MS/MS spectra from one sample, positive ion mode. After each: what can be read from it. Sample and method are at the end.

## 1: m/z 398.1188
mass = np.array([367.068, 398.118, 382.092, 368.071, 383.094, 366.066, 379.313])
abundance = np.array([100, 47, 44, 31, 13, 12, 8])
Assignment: No confident match or formula. Observed at 335 s.

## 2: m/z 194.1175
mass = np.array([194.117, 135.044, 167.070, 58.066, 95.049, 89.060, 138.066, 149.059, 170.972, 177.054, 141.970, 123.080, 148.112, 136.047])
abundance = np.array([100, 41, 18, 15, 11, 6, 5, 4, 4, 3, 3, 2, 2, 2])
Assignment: Ion formula C11H16NO2+; adduct and structure open. Confidence 0.97. Observed at 342 s.
Peak formulas, by exact mass: 58.066 C3H8N+ | 95.049 C6H7O+ (loss of C5H9NO) | 123.080 C8H11O+ (loss of C3H5NO) | 135.044 C8H7O2+ (loss of C3H9N) | 148.112 C10H14N+ (loss of CH2O2) | 149.059 C9H9O2+ (loss of C2H7N) | 194.117 C11H16NO2+ (precursor)

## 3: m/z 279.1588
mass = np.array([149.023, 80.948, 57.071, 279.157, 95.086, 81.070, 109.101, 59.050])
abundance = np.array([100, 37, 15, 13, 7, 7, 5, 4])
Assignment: C16H23O4+; most likely C16H22O4 as [M+H]+. No structure assigned. Likely class: Benzene and substituted derivatives. Confidence 0.93. Observed at 362 s.
Candidates for C16H22O4 [M+H]+, with the chance of each: 0.13 Dibutyl phthalate, CCCCOC(=O)c1ccccc1C(=O)OCCCC | 0.05 Diisobutyl phthalate, CC(C)COC(=O)c1ccccc1C(=O)OCC(C)C | 0.04 O=C1CCC2(CC1)OOC1(O2)C2CC3CC(C2)CC1C3 | 0.03 MEHP, CCCCC(CC)COC(=O)c1ccccc1C(=O)O | 0.75 not listed
Peak formulas, by exact mass: 57.071 C4H9+ | 59.050 C3H7O+ | 81.070 C6H9+ | 95.086 C7H11+ | 109.101 C8H13+ | 149.023 C8H5O3+ | 279.157 C16H23O4+ (precursor)

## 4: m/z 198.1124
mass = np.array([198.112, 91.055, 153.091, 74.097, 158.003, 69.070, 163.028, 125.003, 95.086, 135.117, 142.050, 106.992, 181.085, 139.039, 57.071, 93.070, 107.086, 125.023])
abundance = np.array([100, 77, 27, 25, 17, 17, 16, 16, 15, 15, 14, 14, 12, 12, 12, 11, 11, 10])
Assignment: Ion formula C10H16NO3+; adduct and structure open. Confidence 1.00. Observed at 348 s.
Peak formulas, by exact mass: 57.071 C4H9+ | 69.070 C5H9+ | 74.097 C4H12N+ | 91.055 C7H7+ | 93.070 C7H9+ | 95.086 C7H11+ | 107.086 C8H11+ (loss of C2H5NO3) | 125.023 C6H5O3+ (loss of C4H11N) | 139.039 C7H7O3+ (loss of C3H9N) | 142.050 C6H8NO3+ (loss of C4H8) | 153.091 C9H13O2+ (loss of CH3NO) | 181.085 C10H13O3+ (loss of NH3) | 198.112 C10H16NO3+ (precursor)

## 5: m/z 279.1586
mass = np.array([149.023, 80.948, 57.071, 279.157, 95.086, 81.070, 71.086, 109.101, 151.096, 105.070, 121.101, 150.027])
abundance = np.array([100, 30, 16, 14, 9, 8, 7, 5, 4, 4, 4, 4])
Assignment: C16H23O4+; most likely C16H22O4 as [M+H]+. No structure assigned. Likely class: Benzene and substituted derivatives. Confidence 0.93. Observed at 338 s.
Candidates for C16H22O4 [M+H]+, with the chance of each: 0.13 Dibutyl phthalate, CCCCOC(=O)c1ccccc1C(=O)OCCCC | 0.05 Diisobutyl phthalate, CC(C)COC(=O)c1ccccc1C(=O)OCC(C)C | 0.04 O=C1CCC2(CC1)OOC1(O2)C2CC3CC(C2)CC1C3 | 0.03 MEHP, CCCCC(CC)COC(=O)c1ccccc1C(=O)O | 0.75 not listed
Peak formulas, by exact mass: 57.071 C4H9+ | 71.086 C5H11+ | 81.070 C6H9+ | 95.086 C7H11+ | 105.070 C8H9+ | 109.101 C8H13+ | 121.101 C9H13+ | 149.023 C8H5O3+ | 151.096 C6H15O4+ | 279.157 C16H23O4+ (precursor)

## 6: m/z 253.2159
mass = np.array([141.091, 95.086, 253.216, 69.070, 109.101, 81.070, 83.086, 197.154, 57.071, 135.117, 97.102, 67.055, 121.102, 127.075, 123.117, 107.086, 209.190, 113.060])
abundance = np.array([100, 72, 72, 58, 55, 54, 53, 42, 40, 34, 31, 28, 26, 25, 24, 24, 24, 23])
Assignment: Ion formula C16H29O2+; adduct and structure open. Confidence 1.00. Observed at 352 s.
Peak formulas, by exact mass: 57.071 C4H9+ | 67.055 C5H7+ | 69.070 C5H9+ | 81.070 C6H9+ | 83.086 C6H11+ | 95.086 C7H11+ | 97.102 C7H13+ | 107.086 C8H11+ | 109.101 C8H13+ | 113.060 C6H9O2+ | 121.102 C9H13+ | 123.117 C9H15+ | 127.075 C7H11O2+ | 135.117 C10H15+ | 141.091 C8H13O2+ | 197.154 C12H21O2+ (loss of C4H8) | 209.190 C14H25O+ (loss of C2H4O) | 253.216 C16H29O2+ (precursor)

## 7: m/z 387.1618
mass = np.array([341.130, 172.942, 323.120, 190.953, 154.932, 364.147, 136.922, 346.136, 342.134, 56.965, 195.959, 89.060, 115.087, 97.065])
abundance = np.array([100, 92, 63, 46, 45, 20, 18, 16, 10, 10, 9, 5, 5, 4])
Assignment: No confident match or formula. Observed at 354 s.

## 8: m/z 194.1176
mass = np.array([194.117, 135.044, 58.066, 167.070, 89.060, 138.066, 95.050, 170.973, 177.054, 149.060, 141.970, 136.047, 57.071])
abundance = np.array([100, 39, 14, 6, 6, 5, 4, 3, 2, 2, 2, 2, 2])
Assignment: Ion formula C11H16NO2+; adduct and structure open. Confidence 1.00. Observed at 353 s.
Candidates for C11H16NO2 [M]+, with the chance of each: 0.15 (4-carboxyphenyl)methyl-trimethylazanium, C[N+](C)(C)Cc1ccc(C(=O)O)cc1 | 0.85 not listed
Peak formulas, by exact mass: 57.071 C4H9+ | 58.066 C3H8N+ | 95.050 C6H7O+ (loss of C5H9NO) | 135.044 C8H7O2+ (loss of C3H9N) | 149.060 C9H9O2+ (loss of C2H7N) | 194.117 C11H16NO2+ (precursor)

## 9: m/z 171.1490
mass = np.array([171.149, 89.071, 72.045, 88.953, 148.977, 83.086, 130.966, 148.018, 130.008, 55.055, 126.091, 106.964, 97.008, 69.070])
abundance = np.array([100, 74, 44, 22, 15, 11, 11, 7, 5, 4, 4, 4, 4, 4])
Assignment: Ion formula C9H19N2O+; adduct and structure open. Confidence 0.96. Observed at 338 s.
Candidates for C9H18N2O [M+H]+, with the chance of each: 0.37 3-Cyclohexyl-1,1-dimethylurea, CN(C)C(=O)NC1CCCCC1 | 0.63 not listed
Peak formulas, by exact mass: 55.055 C4H7+ | 69.070 C5H9+ | 72.045 C3H6NO+ (loss of C6H13N) | 83.086 C6H11+ (loss of C3H8N2O) | 89.071 C3H9N2O+ (loss of C6H10) | 126.091 C7H12NO+ (loss of C2H7N) | 171.149 C9H19N2O+ (precursor)

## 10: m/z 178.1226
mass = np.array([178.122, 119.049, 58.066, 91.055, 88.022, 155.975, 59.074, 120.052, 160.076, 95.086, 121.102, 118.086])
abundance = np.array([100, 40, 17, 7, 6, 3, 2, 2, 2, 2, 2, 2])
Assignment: Ion formula C11H16NO+; adduct and structure open. Confidence 1.00. Observed at 356 s.
Candidates for C11H16NO [M]+, with the chance of each: 0.34 (3-formylphenyl)methyl-trimethylazanium, C[N+](C)(C)Cc1cccc(C=O)c1 | 0.27 (2-formylphenyl)methyl-trimethylazanium, C[N+](C)(C)Cc1ccccc1C=O | 0.16 trimethyl(phenacyl)azanium, C[N+](C)(C)CC(=O)c1ccccc1 | 0.04 (4-formylphenyl)methyl-trimethylazanium, C[N+](C)(C)Cc1ccc(C=O)cc1 | 0.19 not listed
Peak formulas, by exact mass: 58.066 C3H8N+ | 91.055 C7H7+ (loss of C4H9NO) | 95.086 C7H11+ (loss of C4H5NO) | 119.049 C8H7O+ (loss of C3H9N) | 121.102 C9H13+ (loss of C2H3NO) | 178.122 C11H16NO+ (precursor)

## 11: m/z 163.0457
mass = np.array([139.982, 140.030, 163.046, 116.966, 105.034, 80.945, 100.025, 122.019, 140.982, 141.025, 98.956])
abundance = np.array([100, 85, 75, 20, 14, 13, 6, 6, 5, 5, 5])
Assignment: Unknown. Observed at 360 s.

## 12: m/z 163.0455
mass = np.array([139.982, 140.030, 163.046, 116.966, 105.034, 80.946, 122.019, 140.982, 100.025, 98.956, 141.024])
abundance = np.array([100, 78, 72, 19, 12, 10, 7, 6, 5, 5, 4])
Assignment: Unassigned. Observed at 349 s.

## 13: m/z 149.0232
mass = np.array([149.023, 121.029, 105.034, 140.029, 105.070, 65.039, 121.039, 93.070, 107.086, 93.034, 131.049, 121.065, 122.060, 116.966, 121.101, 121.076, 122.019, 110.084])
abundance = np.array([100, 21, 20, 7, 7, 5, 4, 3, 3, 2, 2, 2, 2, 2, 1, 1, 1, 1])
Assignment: Ion formula C8H5O3+; adduct and structure open. Confidence 1.00. Observed at 356 s.
Peak formulas, by exact mass: 65.039 C5H5+ (loss of C3O3) | 93.034 C6H5O+ (loss of C2O2) | 105.034 C7H5O+ (loss of CO2) | 121.029 C7H5O2+ (loss of CO) | 149.023 C8H5O3+ (precursor)

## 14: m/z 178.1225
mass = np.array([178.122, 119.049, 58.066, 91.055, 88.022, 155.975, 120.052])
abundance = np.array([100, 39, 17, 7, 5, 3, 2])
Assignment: Ion formula C11H16NO+; adduct and structure open. Confidence 1.00. Observed at 345 s.
Candidates for C11H16NO [M]+, with the chance of each: 0.34 (3-formylphenyl)methyl-trimethylazanium, C[N+](C)(C)Cc1cccc(C=O)c1 | 0.27 (2-formylphenyl)methyl-trimethylazanium, C[N+](C)(C)Cc1ccccc1C=O | 0.16 trimethyl(phenacyl)azanium, C[N+](C)(C)CC(=O)c1ccccc1 | 0.04 (4-formylphenyl)methyl-trimethylazanium, C[N+](C)(C)Cc1ccc(C=O)cc1 | 0.19 not listed
Peak formulas, by exact mass: 58.066 C3H8N+ | 91.055 C7H7+ (loss of C4H9NO) | 119.049 C8H7O+ (loss of C3H9N) | 178.122 C11H16NO+ (precursor)

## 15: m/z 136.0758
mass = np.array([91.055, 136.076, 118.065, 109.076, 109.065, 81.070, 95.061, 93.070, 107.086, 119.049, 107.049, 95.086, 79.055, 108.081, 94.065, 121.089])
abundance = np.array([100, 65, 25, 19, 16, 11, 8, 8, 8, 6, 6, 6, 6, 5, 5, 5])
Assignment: Ion formula C8H10NO+; adduct and structure open. Confidence 1.00. Observed at 363 s.
Peak formulas, by exact mass: 79.055 C6H7+ (loss of C2H3NO) | 81.070 C6H9+ (loss of C2HNO) | 91.055 C7H7+ (loss of CH3NO) | 93.070 C7H9+ (loss of HNCO) | 94.065 C6H8N+ (loss of C2H2O) | 107.049 C7H7O+ (loss of CH3N) | 108.081 C7H10N+ (loss of CO) | 109.065 C7H9O+ (loss of HCN) | 118.065 C8H8N+ (loss of H2O) | 119.049 C8H7O+ (loss of NH3) | 136.076 C8H10NO+ (precursor)

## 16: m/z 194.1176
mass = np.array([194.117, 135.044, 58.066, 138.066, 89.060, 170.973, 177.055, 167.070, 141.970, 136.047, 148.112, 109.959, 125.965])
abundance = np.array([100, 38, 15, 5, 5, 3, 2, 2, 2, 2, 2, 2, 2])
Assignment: Ion formula C11H16NO2+; adduct and structure open. Confidence 0.97. Observed at 364 s.
Peak formulas, by exact mass: 58.066 C3H8N+ | 135.044 C8H7O2+ (loss of C3H9N) | 148.112 C10H14N+ (loss of CH2O2) | 194.117 C11H16NO2+ (precursor)

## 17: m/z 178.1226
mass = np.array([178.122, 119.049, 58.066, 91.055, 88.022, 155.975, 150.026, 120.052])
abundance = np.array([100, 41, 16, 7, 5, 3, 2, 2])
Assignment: Ion formula C11H16NO+; adduct and structure open. Confidence 1.00. Observed at 366 s.
Candidates for C11H16NO [M]+, with the chance of each: 0.34 (3-formylphenyl)methyl-trimethylazanium, C[N+](C)(C)Cc1cccc(C=O)c1 | 0.27 (2-formylphenyl)methyl-trimethylazanium, C[N+](C)(C)Cc1ccccc1C=O | 0.16 trimethyl(phenacyl)azanium, C[N+](C)(C)CC(=O)c1ccccc1 | 0.04 (4-formylphenyl)methyl-trimethylazanium, C[N+](C)(C)Cc1ccc(C=O)cc1 | 0.19 not listed
Peak formulas, by exact mass: 58.066 C3H8N+ | 91.055 C7H7+ (loss of C4H9NO) | 119.049 C8H7O+ (loss of C3H9N) | 178.122 C11H16NO+ (precursor)

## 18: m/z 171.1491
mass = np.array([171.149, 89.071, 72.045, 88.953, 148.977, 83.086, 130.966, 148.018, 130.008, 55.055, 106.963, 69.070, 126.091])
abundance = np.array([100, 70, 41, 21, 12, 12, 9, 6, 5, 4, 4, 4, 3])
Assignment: Ion formula C9H19N2O+; adduct and structure open. Confidence 0.96. Observed at 349 s.
Candidates for C9H18N2O [M+H]+, with the chance of each: 0.37 3-Cyclohexyl-1,1-dimethylurea, CN(C)C(=O)NC1CCCCC1 | 0.63 not listed
Peak formulas, by exact mass: 55.055 C4H7+ | 69.070 C5H9+ | 72.045 C3H6NO+ (loss of C6H13N) | 83.086 C6H11+ (loss of C3H8N2O) | 89.071 C3H9N2O+ (loss of C6H10) | 126.091 C7H12NO+ (loss of C2H7N) | 171.149 C9H19N2O+ (precursor)

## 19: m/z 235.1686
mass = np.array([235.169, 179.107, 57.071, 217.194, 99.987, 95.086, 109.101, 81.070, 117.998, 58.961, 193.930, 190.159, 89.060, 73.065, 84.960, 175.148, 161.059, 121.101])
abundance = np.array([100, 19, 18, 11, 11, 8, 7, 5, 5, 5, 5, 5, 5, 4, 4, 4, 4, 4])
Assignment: C15H23O2+; most likely C15H22O2 as [M+H]+. No structure assigned. Confidence 0.92. Observed at 355 s.
Peak formulas, by exact mass: 57.071 C4H9+ | 73.065 C4H9O+ | 81.070 C6H9+ | 95.086 C7H11+ | 109.101 C8H13+ | 121.101 C9H13+ | 175.148 C13H19+ (loss of C2H4O2) | 179.107 C11H15O2+ (loss of C4H8) | 235.169 C15H23O2+ (precursor)

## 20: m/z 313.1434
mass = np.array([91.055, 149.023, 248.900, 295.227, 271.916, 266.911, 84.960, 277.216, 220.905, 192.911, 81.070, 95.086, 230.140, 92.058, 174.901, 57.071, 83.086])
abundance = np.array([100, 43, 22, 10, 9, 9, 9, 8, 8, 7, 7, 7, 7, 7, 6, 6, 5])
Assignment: Benzyl butyl phthalate, CCCCOC(=O)c1ccccc1C(=O)OCc1ccccc1 or a close isomer (C19H20O4, [M+H]+). Likely class: Benzene and substituted derivatives. Confidence 0.93. Observed at 364 s.
Candidates for C19H20O4 [M+H]+, with the chance of each: 0.45 Benzyl butyl phthalate, CCCCOC(=O)c1ccccc1C(=O)OCc1ccccc1 | 0.55 not listed
Peak formulas, by exact mass: 57.071 C4H9+ | 81.070 C6H9+ | 83.086 C6H11+ | 91.055 C7H7+ | 95.086 C7H11+ | 149.023 C8H5O3+

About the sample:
Mass spectrometer: Q Exactive
Study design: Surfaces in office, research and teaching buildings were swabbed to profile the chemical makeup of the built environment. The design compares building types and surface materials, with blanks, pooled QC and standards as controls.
Method: C18 positive ESI Q Exactive Plus
Run type: standard
Study: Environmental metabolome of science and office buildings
Tags: built environment
MassIVE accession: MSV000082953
